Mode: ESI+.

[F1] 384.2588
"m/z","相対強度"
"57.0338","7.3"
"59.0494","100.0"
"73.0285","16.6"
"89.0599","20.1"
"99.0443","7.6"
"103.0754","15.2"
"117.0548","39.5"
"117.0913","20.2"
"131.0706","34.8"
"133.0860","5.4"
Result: Ion C17H38NO8+, likely [M+NH4]+ of C17H34O8; structure open. Estimated probability 0.95. Retention 15.3 min.
Peak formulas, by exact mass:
- m/z 57.0338 C3H5O+
- m/z 59.0494 C3H7O+
- m/z 73.0285 C3H5O2+
- m/z 89.0599 C4H9O2+
- m/z 99.0443 C5H7O2+
- m/z 103.0754 C5H11O2+
- m/z 117.0548 C5H9O3+
- m/z 117.0913 C6H13O2+
- m/z 131.0706 C6H11O3+
- m/z 133.0860 C6H13O3+

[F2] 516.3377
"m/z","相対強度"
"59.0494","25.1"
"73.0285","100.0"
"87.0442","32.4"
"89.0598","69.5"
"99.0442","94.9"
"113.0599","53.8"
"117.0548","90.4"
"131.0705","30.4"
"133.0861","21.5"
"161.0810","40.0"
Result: Ion C23H50NO11+, likely [M+NH4]+ of C23H46O11; structure open. Class: Carboxylic acids and derivatives. Estimated probability 0.99. Retention 15.3 min.
Peak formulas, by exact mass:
- m/z 59.0494 C3H7O+
- m/z 73.0285 C3H5O2+
- m/z 87.0442 C4H7O2+
- m/z 89.0598 C4H9O2+
- m/z 99.0442 C5H7O2+
- m/z 113.0599 C6H9O2+
- m/z 117.0548 C5H9O3+
- m/z 131.0705 C6H11O3+
- m/z 133.0861 C6H13O3+
- m/z 161.0810 C7H13O4+
Ranked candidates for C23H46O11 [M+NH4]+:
- CC(C)(C)OC(=O)CCOCCOCCOCCOCCOCCOCCOCCOCCO (26%)
- not listed (74%)

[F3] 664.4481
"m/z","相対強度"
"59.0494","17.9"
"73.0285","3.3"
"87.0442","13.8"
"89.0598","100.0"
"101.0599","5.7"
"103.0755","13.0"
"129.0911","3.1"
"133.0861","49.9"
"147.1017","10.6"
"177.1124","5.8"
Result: Ion C30H66NO14+, likely [M+NH4]+ of C30H62O14; structure open. Estimated probability 0.97. Retention 15.3 min.
Peak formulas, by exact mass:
- m/z 59.0494 C3H7O+
- m/z 87.0442 C4H7O2+
- m/z 89.0598 C4H9O2+
- m/z 101.0599 C5H9O2+
- m/z 103.0755 C5H11O2+
- m/z 133.0861 C6H13O3+
- m/z 147.1017 C7H15O3+
- m/z 177.1124 C8H17O4+

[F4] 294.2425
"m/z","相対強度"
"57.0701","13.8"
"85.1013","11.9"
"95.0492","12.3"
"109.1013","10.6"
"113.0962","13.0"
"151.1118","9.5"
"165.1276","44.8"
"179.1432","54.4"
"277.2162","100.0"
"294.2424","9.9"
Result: Composition C18H32NO2+; not identified further. Estimated probability 1.00. Retention 15.3 min.
Peak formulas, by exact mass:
- m/z 57.0701 C4H9+
- m/z 85.1013 C6H13+
- m/z 95.0492 C6H7O+
- m/z 109.1013 C8H13+
- m/z 113.0962 C7H13O+
- m/z 151.1118 C10H15O+
- m/z 165.1276 C11H17O+
- m/z 179.1432 C12H19O+
- m/z 277.2162 C18H29O2+
- m/z 294.2424 C18H32NO2+ (precursor)

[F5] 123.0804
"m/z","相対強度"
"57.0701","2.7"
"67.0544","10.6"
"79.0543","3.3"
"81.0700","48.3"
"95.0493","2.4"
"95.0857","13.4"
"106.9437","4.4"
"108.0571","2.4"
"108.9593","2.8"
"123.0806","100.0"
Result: Composition C8H11O+; not identified further. Estimated probability 1.00. Retention 15.3 min.
Peak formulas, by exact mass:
- m/z 57.0701 C4H9+
- m/z 67.0544 C5H7+
- m/z 79.0543 C6H7+
- m/z 81.0700 C6H9+
- m/z 95.0493 C6H7O+
- m/z 95.0857 C7H11+
- m/z 123.0806 C8H11O+ (precursor)

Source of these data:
Instrument: Q Exactive HF
Method: LC-HRMS Q Exactive HF, positive mode
Setting: river, Luxembourg monitoring
Extract: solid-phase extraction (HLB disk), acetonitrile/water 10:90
Material: river surface water
Data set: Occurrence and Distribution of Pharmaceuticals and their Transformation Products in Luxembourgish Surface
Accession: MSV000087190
